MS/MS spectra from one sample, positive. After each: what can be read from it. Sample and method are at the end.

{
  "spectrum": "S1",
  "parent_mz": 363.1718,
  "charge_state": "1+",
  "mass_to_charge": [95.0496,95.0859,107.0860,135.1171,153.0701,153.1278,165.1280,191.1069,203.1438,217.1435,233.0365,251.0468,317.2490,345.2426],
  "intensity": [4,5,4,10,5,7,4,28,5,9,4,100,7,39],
  "label": ["C6H7O+","C7H11+","","C10H15+","C12H9+","C10H17O+","","","C14H19O+","","","C12H12O4P+","",""]
}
2-Ethylhexyl diphenyl phosphate, CCCCC(CC)COP(=O)(Oc1ccccc1)Oc1ccccc1 or a close isomer (C20H27O4P, [M+H]+). Likely class: Organic phosphoric acids and derivatives. Elutes at 11.0 min.
Chance of each structure for C20H27O4P [M+H]+: 2-Ethylhexyl diphenyl phosphate, CCCCC(CC)COP(=O)(Oc1ccccc1)Oc1ccccc1, p=0.43; not listed, p=0.57

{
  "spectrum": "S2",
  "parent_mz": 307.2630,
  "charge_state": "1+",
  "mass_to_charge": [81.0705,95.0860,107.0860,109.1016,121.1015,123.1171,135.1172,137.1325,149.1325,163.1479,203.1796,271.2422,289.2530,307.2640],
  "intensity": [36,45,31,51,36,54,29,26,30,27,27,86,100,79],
  "label": ["C6H9+","C7H11+","C8H11+","C8H13+","C9H13+","C9H15+","C10H15+","C10H17+","C11H17+","C12H19+","C15H23+","C20H31+","C20H33O+","C20H35O2+ precursor"]
}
Ion formula C20H35O2+; adduct and structure open. Elutes at 11.0 min.

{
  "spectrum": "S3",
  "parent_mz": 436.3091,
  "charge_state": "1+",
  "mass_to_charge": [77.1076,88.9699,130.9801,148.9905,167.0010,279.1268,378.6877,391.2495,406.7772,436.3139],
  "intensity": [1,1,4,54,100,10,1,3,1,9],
  "label": ["","","","C4H5O4S+","C4H7O5S+","C12H23O5S+","","","","C22H46NO5S+ precursor"]
}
Ion formula probably C22H46NO5S+. Elutes at 11.0 min.

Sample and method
Source given for the study: environmental samples
Instrument: Q Exactive
Run details: material: seawater dissolved organic matter; method: acidic mobile phase; setting: surface seawater, pier
Data set: 2D-DOM I
Repository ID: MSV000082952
